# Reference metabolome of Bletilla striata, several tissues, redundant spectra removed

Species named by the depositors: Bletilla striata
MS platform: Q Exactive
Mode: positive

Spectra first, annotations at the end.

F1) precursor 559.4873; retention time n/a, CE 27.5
strong (>30%): 559.4885 [precursor] 159.1169 [C12H15+] 147.1170 [C11H15+] 135.1169 [C10H15+] 133.1013 [C10H13+] 121.1015 [C9H13+] 119.0859 [C9H11+] 109.1016 [C8H13+] 107.0860 [C8H11+] 105.0704 [C8H9+] 95.0862 [C7H11+] 93.0704 [C7H9+] 81.0706 [C6H9+] 69.0707 [C5H9+] 67.0551 [C5H7+]
medium (5-30%): 541.4773 [C40H61+ (H2O lost)] 187.1485 [C14H19+] 175.1481 [C13H19+] 173.1330 [C13H17+] 163.1484 [C12H19+] 161.1326 [C12H17+] 149.1328 [C11H17+] 145.1013 [C11H13+] 131.0857 [C10H11+] 123.1169 [C9H15+] 91.0549 [C7H7+] 79.0550 [C6H7+] 55.0551 [C4H7+]
F2) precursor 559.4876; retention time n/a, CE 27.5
strong (>30%): 559.4880 [precursor] 147.1169 [C11H15+] 135.1169 [C10H15+] 133.1013 [C10H13+] 121.1015 [C9H13+] 119.0859 [C9H11+] 109.1016 [C8H13+] 107.0860 [C8H11+] 105.0704 [C8H9+] 95.0861 [C7H11+] 93.0705 [C7H9+] 81.0706 [C6H9+] 69.0707 [C5H9+] 67.0551 [C5H7+]
medium (5-30%): 541.4763 187.1486 [C14H19+] 175.1485 [C13H19+] 173.1328 [C13H17+] 161.1327 [C12H17+] 159.1170 [C12H15+] 149.1329 [C11H17+] 145.1013 [C11H13+] 131.0859 [C10H11+] 123.1172 [C9H15+] 91.0548 [C7H7+] 83.0864 [C6H11+] 79.0549 [C6H7+] 55.0551 [C4H7+]
F3) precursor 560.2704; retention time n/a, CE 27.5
strong (>30%): 145.0861 [C7H13O3+] 107.0496 [C7H7O+] 85.0655 [C5H9O+]
medium (5-30%): 257.1383 [C13H21O5+] 191.0915 [C8H15O5+] 57.0708 [C4H9+]
weak (<5%): 85.0291
F4) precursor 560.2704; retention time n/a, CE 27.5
strong (>30%): 107.0496 [C7H7O+]
medium (5-30%): 191.0916 [C8H15O5+] 145.0860 [C7H13O3+] 85.0654 [C5H9O+]
weak (<5%): 57.0708
F5) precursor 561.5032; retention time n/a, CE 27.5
strong (>30%): 561.5024 [precursor] 135.1169 [C10H15+] 123.1171 [C9H15+] 121.1015 [C9H13+] 119.0859 [C9H11+] 109.1016 [C8H13+] 107.0859 [C8H11+] 105.0704 [C8H9+] 95.0861 [C7H11+] 93.0705 [C7H9+] 81.0706 [C6H9+] 79.0549 [C6H7+] 69.0707 [C5H9+] 67.0551 [C5H7+]
medium (5-30%): 543.4925 [C40H63+ (H2O lost)] 189.1637 [C14H21+] 173.1329 [C13H17+] 163.1482 [C12H19+] 161.1327 [C12H17+] 159.1170 [C12H15+] 149.1326 [C11H17+] 147.1169 [C11H15+] 145.1010 [C11H13+] 137.1327 [C10H17+] 133.1015 [C10H13+] 91.0548 [C7H7+] 83.0862 [C6H11+] 55.0551 [C4H7+]
F6) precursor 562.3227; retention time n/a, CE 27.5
strong (>30%): 365.2325 [C21H33O5+] 253.1437 [C14H21O4+] 133.1014 [C10H13+] 109.1016 [C8H13+] 105.0703 [C8H9+] 91.0549 [C7H7+] 81.0706 [C6H9+] 67.0551 [C5H7+]
medium (5-30%): 291.1952 273.1851 [C18H25O2+] 271.1535 151.1117 [C10H15O+] 149.0965 [C10H13O+] 135.0803 [C9H11O+] 131.0859 [C10H11+] 121.1014 [C9H13+] 119.0859 [C9H11+] 107.0861 [C8H11+] 107.0497 [C7H7O+] 95.0859 [C7H11+] 95.0497 [C6H7O+] 93.0706 [C7H9+] 83.0498 [C5H7O+] 81.0342 [C5H5O+] 79.0550 [C6H7+] 69.0707 [C5H9+] 55.0551 [C4H7+] 55.0188 [C3H3O+]
F7) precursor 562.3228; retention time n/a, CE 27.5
strong (>30%): 365.2325 [C21H33O5+] 291.1957 [C18H27O3+] 107.0496 [C7H7O+]
medium (5-30%): 285.1701 [C15H25O5+] 273.1846 223.1332 [C13H19O3+] 219.1019 [C13H15O3+] 125.0965 [C8H13O+] 123.0444 [C7H7O2+] 119.0859 [C9H11+] 109.1014 [C8H13+] 107.0859 [C8H11+] 105.0705 [C8H9+] 97.1018 [C7H13+] 97.0655 [C6H9O+] 97.0287 [C5H5O2+] 95.0861 [C7H11+] 95.0496 [C6H7O+] 93.0706 [C7H9+] 91.0547 [C7H7+] 83.0862 [C6H11+] 81.0707 [C6H9+] 81.0341 [C5H5O+] 79.0549 [C6H7+] 69.0707 [C5H9+] 69.0342 [C4H5O+] 67.0551 [C5H7+] 55.0552 [C4H7+]
F8) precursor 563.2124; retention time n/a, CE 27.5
strong (>30%): 123.0443 [C7H7O2+] 107.0496 [C7H7O+]
medium (5-30%): 401.1591 373.1284 [C20H21O7+] 267.0864 [C13H15O6+] 251.0915 [C13H15O5+] 211.0755 [C14H11O2+] 95.0497 [C6H7O+] 85.0291 [C4H5O2+] 69.0343 [C4H5O+]
weak (<5%): 127.0392 81.0342 73.0291 53.0395

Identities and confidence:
F1 (559.4873): Formula only (level 4): C40H62O, [M+H]+.
F2 (559.4876): Ion C40H63O+; neutral C40H62O, RDBE 10; structure open.
F3 (560.2704): Ion C26H42NO12+, likely [M+NH4]+ of C26H38O12; structure open.
F4 (560.2704): Ion C26H42NO12+, likely [M+NH4]+ of C26H38O12; structure open.
F5 (561.5032): Tentative composition C40H65O+.
Possible structures (probability): CC(C)=CCCC(C)=CCCC(C)=CCCC(C)=CC=CC=C(C)CCC=C(C)CCC1=C(C)CCC(O)C1(C)C as [M+H]+: 0.07; CC(=CCO)CCC=C(C)CCC=C(C)CCC=C(C)CCC=C(C)CCC=C(C)CCC=C(C)CCC1OC1(C)C as [M+H-H2O]+: 0.04; none of these: 0.89
F6 (562.3227): Ion C27H48NO11+, likely [M+NH4]+ of C27H44O11; structure open.
F7 (562.3228): Ion C27H48NO11+, likely [M+NH4]+ of C27H44O11; structure open.
F8 (563.2124): The ion is C28H35O12+.
